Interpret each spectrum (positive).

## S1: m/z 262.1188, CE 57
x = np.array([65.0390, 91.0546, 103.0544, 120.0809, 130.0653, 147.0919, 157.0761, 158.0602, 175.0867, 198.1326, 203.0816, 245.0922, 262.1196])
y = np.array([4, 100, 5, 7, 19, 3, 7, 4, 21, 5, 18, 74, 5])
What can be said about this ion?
Likely formula C13H15N3O3 ([M+H]+, ion C13H16N3O3+). RT = 0.9 min.
Peak assignments: 262.1196 C13H16N3O3+ (precursor) | 245.0922 C13H13N2O3+ (loss of NH3) | 203.0816 C11H11N2O2+ (loss of C2H5NO) | 175.0867 C10H11N2O+ (loss of C3H5NO2) | 158.0602 C10H8NO+ (loss of C3H8N2O2) | 157.0761 C10H9N2+ (loss of C3H7NO3) | 130.0653 C9H8N+ (loss of C4H8N2O3) | 120.0809 C8H10N+ (loss of C5H6N2O3) | 103.0544 C8H7+ (loss of C5H9N3O3) | 91.0546 C7H7+ (loss of C6H9N3O3)
Chance of each structure for C13H15N3O3 [M+H]+: 2-[(2S,5S)-5-benzyl-3,6-dioxopiperazin-2-yl]acetamide, NC(=O)CC1NC(=O)C(Cc2ccccc2)NC1=O (in silico): 21% | something else: 79%

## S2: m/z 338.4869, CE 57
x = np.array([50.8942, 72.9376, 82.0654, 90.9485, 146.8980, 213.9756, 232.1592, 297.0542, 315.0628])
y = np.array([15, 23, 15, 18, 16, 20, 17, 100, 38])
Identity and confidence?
Not annotated. RT = 0.8 min

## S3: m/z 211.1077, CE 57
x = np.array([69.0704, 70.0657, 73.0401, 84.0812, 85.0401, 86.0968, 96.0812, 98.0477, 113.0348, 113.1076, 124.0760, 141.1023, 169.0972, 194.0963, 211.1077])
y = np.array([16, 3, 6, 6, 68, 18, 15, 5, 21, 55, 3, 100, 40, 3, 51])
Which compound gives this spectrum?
Composition C10H15N2O3+; not identified further. Class: Carboxylic acids and derivatives. RT = 0.8 min.
Peak assignments: 211.1077 C10H15N2O3+ (precursor) | 169.0972 C8H13N2O2+ (loss of C2H2O) | 141.1023 C7H13N2O+ (loss of C3H2O2) | 113.1076 C6H13N2+ (loss of C4H2O3) | 113.0348 C4H5N2O2+ (loss of C6H10O) | 96.0812 C6H10N+ (loss of C4H5NO3) | 86.0968 C5H12N+ (loss of C5H3NO3) | 85.0401 C3H5N2O+ (loss of C7H10O2) | 84.0812 C5H10N+ (loss of C5H5NO3) | 73.0401 C2H5N2O+ (loss of C8H10O2) | 69.0704 C5H9+ (loss of C5H6N2O3)

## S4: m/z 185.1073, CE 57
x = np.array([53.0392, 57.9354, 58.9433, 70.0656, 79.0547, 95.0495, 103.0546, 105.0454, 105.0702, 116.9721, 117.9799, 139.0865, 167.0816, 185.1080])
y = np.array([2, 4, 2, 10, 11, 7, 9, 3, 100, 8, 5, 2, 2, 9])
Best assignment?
Likely formula C12H13N2 ([M]+, ion C12H13N2+). RT = 0.9 min.
Peak assignments: 185.1080 C12H13N2+ (precursor) | 105.0702 C8H9+ (loss of C4H4N2) | 103.0546 C8H7+ (loss of C4H6N2) | 79.0547 C6H7+ (loss of C6H6N2) | 70.0656 C4H8N+ (loss of C8H5N)
Chance of each structure for C12H13N2 [M]+: 1-[(3-methylphenyl)methyl]pyrazin-1-ium, Cc1cccc(C[n+]2ccncc2)c1: 43% | 1-[(4-methylphenyl)methyl]pyrazin-1-ium, Cc1ccc(C[n+]2ccncc2)cc1: 14% | 1-[(2-methylphenyl)methyl]pyrazin-1-ium, Cc1ccccc1C[n+]1ccncc1: 7% | 1-(2-phenylethyl)pyrazin-1-ium, c1ccc(CC[n+]2ccncc2)cc1: 4% | something else: 32%

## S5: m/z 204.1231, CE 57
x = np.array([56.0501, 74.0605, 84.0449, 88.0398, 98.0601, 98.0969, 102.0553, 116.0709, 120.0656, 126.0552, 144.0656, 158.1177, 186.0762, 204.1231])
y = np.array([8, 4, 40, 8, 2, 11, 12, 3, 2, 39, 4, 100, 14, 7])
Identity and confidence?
Composition C9H18NO4+; not identified further. Class: Carboxylic acids and derivatives. RT = 1.0 min.
Peak assignments: 204.1231 C9H18NO4+ (precursor) | 158.1177 C8H16NO2+ (loss of CH2O2) | 126.0552 C6H8NO2+ (loss of C3H10O2) | 102.0553 C4H8NO2+ (loss of C5H10O2) | 98.0969 C6H12N+ (loss of C3H6O4) | 88.0398 C3H6NO2+ (loss of C6H12O2) | 84.0449 C4H6NO+ (loss of C5H12O3) | 56.0501 C3H6N+ (loss of C6H12O4)

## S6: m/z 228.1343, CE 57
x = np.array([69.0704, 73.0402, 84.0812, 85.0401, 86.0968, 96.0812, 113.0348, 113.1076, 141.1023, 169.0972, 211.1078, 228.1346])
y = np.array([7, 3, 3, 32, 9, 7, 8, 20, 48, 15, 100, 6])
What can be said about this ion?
Likely formula C10H17N3O3 ([M+H]+, ion C10H18N3O3+). RT = 0.9 min.
Peak assignments: 228.1346 C10H18N3O3+ (precursor) | 211.1078 C10H15N2O3+ (loss of NH3) | 169.0972 C8H13N2O2+ (loss of C2H5NO) | 141.1023 C7H13N2O+ (loss of C3H5NO2) | 113.1076 C6H13N2+ (loss of C4H5NO3) | 113.0348 C4H5N2O2+ (loss of C6H13NO) | 96.0812 C6H10N+ (loss of C4H8N2O3) | 86.0968 C5H12N+ (loss of C5H6N2O3) | 85.0401 C3H5N2O+ (loss of C7H13NO2) | 69.0704 C5H9+ (loss of C5H9N3O3)
Chance of each structure for C10H17N3O3 [M+H]+: Cordycedipeptide A, CCC(C)C1NC(=O)C(CC(N)=O)NC1=O: 39% | CC(C)CC1NC(=O)C(CC(N)=O)NC1=O: 20% | something else: 41%

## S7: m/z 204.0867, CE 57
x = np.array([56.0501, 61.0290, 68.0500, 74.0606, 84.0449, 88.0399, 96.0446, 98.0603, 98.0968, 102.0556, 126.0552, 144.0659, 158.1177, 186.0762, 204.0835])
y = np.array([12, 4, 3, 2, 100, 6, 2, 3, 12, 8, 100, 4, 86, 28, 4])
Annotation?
Composition C8H14NO5+; not identified further. RT = 0.9 min.
Peak assignments: 186.0762 C8H12NO4+ (loss of H2O) | 144.0659 C6H10NO3+ (loss of C2H4O2) | 126.0552 C6H8NO2+ (loss of C2H6O3) | 102.0556 C4H8NO2+ (loss of C4H6O3) | 98.0968 C6H12N+ (loss of C2H2O5) | 88.0399 C3H6NO2+ (loss of C5H8O3) | 84.0449 C4H6NO+ (loss of C4H8O4) | 61.0290 C2H5O2+ (loss of C6H9NO3) | 56.0501 C3H6N+ (loss of C5H8O5)
Chance of each structure: N-acetylglucosamine, CC(=O)NC1C(O)OC(CO)C(O)C1O as [M+H-H2O]+: 21% | CC1=NC2C(O1)OC(CO)C(O)C2O as [M+H]+: 7% | CC(=O)NC1C2OCC(O2)C(O)C1O as [M+H]+: 6% | 2-Acetamidoglucal, CC(=O)NC1=COC(CO)C(O)C1O as [M+H]+: 3% | something else: 63%

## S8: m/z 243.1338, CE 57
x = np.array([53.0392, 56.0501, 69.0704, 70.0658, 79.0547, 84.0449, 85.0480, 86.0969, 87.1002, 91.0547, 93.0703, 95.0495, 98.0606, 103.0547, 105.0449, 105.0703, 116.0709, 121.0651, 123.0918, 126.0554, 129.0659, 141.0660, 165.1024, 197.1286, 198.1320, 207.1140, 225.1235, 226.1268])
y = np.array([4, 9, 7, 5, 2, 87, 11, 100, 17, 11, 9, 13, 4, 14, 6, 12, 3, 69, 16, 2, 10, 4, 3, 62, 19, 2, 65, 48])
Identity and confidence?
Likely formula C11H18N2O4 ([M+H]+, ion C11H19N2O4+). Class: Carboxylic acids and derivatives. RT = 0.9 min.
Peak assignments: 225.1235 C11H17N2O3+ (loss of H2O) | 197.1286 C10H17N2O2+ (loss of CH2O2) | 129.0659 C5H9N2O2+ (loss of C6H10O2) | 123.0918 C7H11N2+ (loss of C4H8O4) | 121.0651 C8H9O+ (loss of C3H10N2O3) | 105.0703 C8H9+ (loss of C3H10N2O4) | 105.0449 C6H5N2+ (loss of C5H14O4) | 103.0547 C8H7+ (loss of C3H12N2O4) | 95.0495 C6H7O+ (loss of C5H12N2O3) | 93.0703 C7H9+ (loss of C4H10N2O4) | 91.0547 C7H7+ (loss of C4H12N2O4) | 86.0969 C5H12N+ (loss of C6H7NO4) | 84.0449 C4H6NO+ (loss of C7H13NO3) | 70.0658 C4H8N+ (loss of C7H11NO4) | 69.0704 C5H9+ (loss of C6H10N2O4) | 56.0501 C3H6N+ (loss of C8H13NO4) | 53.0392 C4H5+ (loss of C7H14N2O4)
Chance of each structure for C11H18N2O4 [M+H]+: CC(C)CC1NC(=O)C(CCC(=O)O)NC1=O: 48% | 3-(5-butan-2-yl-3,6-dioxopiperazin-2-yl)propanoic acid, CCC(C)C1NC(=O)C(CCC(=O)O)NC1=O: 4% | something else: 48%

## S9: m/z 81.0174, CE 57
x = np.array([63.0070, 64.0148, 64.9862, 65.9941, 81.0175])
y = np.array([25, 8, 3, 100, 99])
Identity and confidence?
Unknown. RT = 0.9 min

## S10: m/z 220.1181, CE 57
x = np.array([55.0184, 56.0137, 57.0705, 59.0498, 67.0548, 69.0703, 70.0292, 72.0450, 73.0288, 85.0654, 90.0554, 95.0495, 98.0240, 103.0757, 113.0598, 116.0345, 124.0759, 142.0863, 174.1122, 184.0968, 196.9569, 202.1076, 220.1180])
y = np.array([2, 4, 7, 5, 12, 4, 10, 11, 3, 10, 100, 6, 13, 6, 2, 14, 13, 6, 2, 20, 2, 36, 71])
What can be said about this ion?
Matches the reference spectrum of pantothenic acid. Formula C9H17NO5, ion [M+H]+, structure CC(C)(CO)C(O)C(=O)NCCC(=O)O. RT = 1.0 min.
Peak assignments: 220.1180 C9H18NO5+ (precursor) | 202.1076 C9H16NO4+ (loss of H2O) | 184.0968 C9H14NO3+ (loss of 2 H2O) | 174.1122 C8H16NO3+ (loss of CH2O2) | 142.0863 C7H12NO2+ (loss of C2H6O3) | 124.0759 C7H10NO+ (loss of C2H8O4) | 116.0345 C4H6NO3+ (*C(=O)NCCC(=O)O) | 113.0598 C6H9O2+ (loss of C3H9NO3) | 103.0757 C5H11O2+ (*C(O)C(C)(C)CO) | 98.0240 C4H4NO2+ (loss of C5H14O3) | 95.0495 C6H7O+ (loss of C3H11NO4) | 90.0554 C3H8NO2+ (loss of C6H10O3) | 85.0654 C5H9O+ (loss of C4H9NO4) | 73.0288 C3H5O2+ (loss of C6H13NO3) | 72.0450 C3H6NO+ (loss of C6H12O4) | 70.0292 C3H4NO+ (loss of C6H14O4) | 69.0703 C5H9+ (loss of C4H9NO5) | 67.0548 C5H7+ (loss of C4H11NO5) | 59.0498 C3H7O+ (loss of C6H11NO4) | 57.0705 C4H9+ (loss of C5H9NO5) | 55.0184 C3H3O+ (loss of C6H15NO4)

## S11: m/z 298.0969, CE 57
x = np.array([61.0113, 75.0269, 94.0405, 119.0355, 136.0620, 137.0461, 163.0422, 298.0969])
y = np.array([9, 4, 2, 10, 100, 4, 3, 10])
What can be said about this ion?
Level 2: 5'-methylthioadenosine | C11H15N5O3S | [M+H]+ | c12ncnc(N)c1ncn2C1OC(CSC)C(O)C1O Regioisomers cannot be ruled out by MS2. RT = 0.9 min.
Peak assignments: 298.0969 C11H16N5O3S+ (precursor) | 137.0461 C5H5N4O+ (loss of C6H11NO2S) | 136.0620 C5H6N5+ protonated adenine | 119.0355 C5H3N4+ (loss of C6H13NO3S) | 94.0405 C4H4N3+ | 75.0269 C3H7S+ | 61.0113 C2H5S+

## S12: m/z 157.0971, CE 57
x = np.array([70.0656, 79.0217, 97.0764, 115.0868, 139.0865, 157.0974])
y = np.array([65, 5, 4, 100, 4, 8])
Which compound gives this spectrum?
Likely formula C7H12N2O2 ([M+H]+, ion C7H13N2O2+). RT = 0.9 min.
Peak assignments: 157.0974 C7H13N2O2+ (precursor) | 139.0865 C7H11N2O+ (loss of H2O) | 115.0868 C5H11N2O+ (loss of C2H2O) | 70.0656 C4H8N+ (loss of C3H5NO2)
Chance of each structure for C7H12N2O2 [M+H]+: CC(=O)NC1CCCNC1=O: 33% | something else: 67%

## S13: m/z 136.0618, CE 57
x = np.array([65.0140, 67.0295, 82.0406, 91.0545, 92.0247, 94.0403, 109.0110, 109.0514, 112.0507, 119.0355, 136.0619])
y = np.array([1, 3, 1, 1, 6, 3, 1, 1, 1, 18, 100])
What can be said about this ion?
Composition C5H6N5+; not identified further. RT = 0.9 min.
Peak assignments: 136.0619 C5H6N5+ (precursor) | 119.0355 C5H3N4+ (loss of NH3) | 94.0403 C4H4N3+ (loss of CH2N2) | 92.0247 C4H2N3+ (loss of CH4N2) | 82.0406 C3H4N3+ (loss of C2H2N2) | 67.0295 C3H3N2+ (loss of C2H3N3)

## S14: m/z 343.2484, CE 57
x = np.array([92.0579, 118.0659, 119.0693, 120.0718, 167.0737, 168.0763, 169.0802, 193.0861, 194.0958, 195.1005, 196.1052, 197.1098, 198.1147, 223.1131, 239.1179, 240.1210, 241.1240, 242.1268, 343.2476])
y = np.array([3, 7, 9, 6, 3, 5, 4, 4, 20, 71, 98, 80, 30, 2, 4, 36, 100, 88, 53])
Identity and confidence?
Not annotated. RT = 0.8 min

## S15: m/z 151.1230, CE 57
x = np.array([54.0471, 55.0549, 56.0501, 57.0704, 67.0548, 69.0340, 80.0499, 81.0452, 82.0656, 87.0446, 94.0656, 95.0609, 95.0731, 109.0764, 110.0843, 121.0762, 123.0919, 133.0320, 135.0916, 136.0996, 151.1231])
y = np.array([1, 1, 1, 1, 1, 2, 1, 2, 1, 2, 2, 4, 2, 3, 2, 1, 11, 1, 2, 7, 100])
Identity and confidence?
Composition C9H15N2+; not identified further. RT = 1.0 min.
Peak assignments: 151.1231 C9H15N2+ (precursor) | 136.0996 C8H12N2+• | 135.0916 C8H11N2+ (loss of CH4) | 123.0919 C7H11N2+ (loss of C2H4) | 121.0762 C7H9N2+ (loss of C2H6) | 109.0764 C6H9N2+ (loss of C3H6) | 95.0609 C5H7N2+ (loss of C4H8) | 94.0656 C6H8N+ (loss of C3H7N) | 82.0656 C5H8N+ (loss of C4H7N) | 81.0452 C4H5N2+ (loss of C5H10) | 80.0499 C5H6N+ (loss of C4H9N) | 67.0548 C5H7+ (loss of C4H8N2) | 57.0704 C4H9+ (loss of C5H6N2) | 56.0501 C3H6N+ (loss of C6H9N) | 55.0549 C4H7+ (loss of C5H8N2)
Chance of each structure for C9H14N2 [M+H]+: 2,5-diethyl-3-methylpyrazine, CCc1cnc(CC)c(C)n1: 18% | Diethylmethyl pyrazine, CCc1ncc(C)nc1CC: 10% | 3,5-diethyl-2-methylpyrazine, CCc1cnc(C)c(CC)n1: 7% | 2-ethyl-3,5,6-trimethylpyrazine, CCc1nc(C)c(C)nc1C: 4% | something else: 61%

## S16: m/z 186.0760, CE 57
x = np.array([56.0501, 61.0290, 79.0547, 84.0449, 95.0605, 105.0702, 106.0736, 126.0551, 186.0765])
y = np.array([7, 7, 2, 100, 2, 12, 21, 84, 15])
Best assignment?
Composition C8H12NO4+; not identified further. RT = 0.9 min.
Peak assignments: 186.0765 C8H12NO4+ (precursor) | 126.0551 C6H8NO2+ (loss of C2H4O2) | 84.0449 C4H6NO+ (loss of C4H6O3) | 61.0290 C2H5O2+ (loss of C6H7NO2) | 56.0501 C3H6N+ (loss of C5H6O4)

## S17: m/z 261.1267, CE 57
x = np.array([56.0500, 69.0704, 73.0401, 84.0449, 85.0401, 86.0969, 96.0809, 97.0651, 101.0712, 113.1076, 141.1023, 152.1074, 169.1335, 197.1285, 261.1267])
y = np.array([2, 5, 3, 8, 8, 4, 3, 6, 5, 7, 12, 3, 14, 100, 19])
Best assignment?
Likely formula C11H20N2O3S ([M+H]+, ion C11H21N2O3S+). RT = 0.9 min.
Peak assignments: 261.1267 C11H21N2O3S+ (precursor) | 197.1285 C10H17N2O2+ (loss of CH4OS) | 169.1335 C9H17N2O+ (loss of C2H4O2S) | 141.1023 C7H13N2O+ (loss of C4H8O2S) | 113.1076 C6H13N2+ (loss of C5H8O3S) | 101.0712 C4H9N2O+ (loss of C7H12O2S) | 97.0651 C6H9O+ (loss of C5H12N2O2S) | 86.0969 C5H12N+ (loss of C6H9NO3S) | 85.0401 C3H5N2O+ (loss of C8H16O2S) | 84.0449 C4H6NO+ (loss of C7H15NO2S) | 69.0704 C5H9+ (loss of C6H12N2O3S)

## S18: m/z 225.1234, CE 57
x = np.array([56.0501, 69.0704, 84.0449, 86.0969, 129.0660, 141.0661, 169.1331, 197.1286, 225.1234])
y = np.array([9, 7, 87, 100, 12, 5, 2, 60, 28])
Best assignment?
Composition C11H17N2O3+; not identified further. RT = 1.0 min.
Peak assignments: 225.1234 C11H17N2O3+ (precursor) | 197.1286 C10H17N2O2+ (loss of CO) | 141.0661 C6H9N2O2+ (loss of C5H8O) | 129.0660 C5H9N2O2+ (loss of C6H8O) | 86.0969 C5H12N+ (loss of C6H5NO3) | 84.0449 C4H6NO+ (loss of C7H11NO2) | 69.0704 C5H9+ (loss of C6H8N2O3) | 56.0501 C3H6N+ (loss of C8H11NO3)

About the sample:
Instrument: Thermo Q Exactive HF hybrid Orbitrap
Material: bacterial growth medium
Medium: Brain Heart Infusion
Treatment: Disopyramidephosphate
Run type: medium control
Dose: 20 µM
Sample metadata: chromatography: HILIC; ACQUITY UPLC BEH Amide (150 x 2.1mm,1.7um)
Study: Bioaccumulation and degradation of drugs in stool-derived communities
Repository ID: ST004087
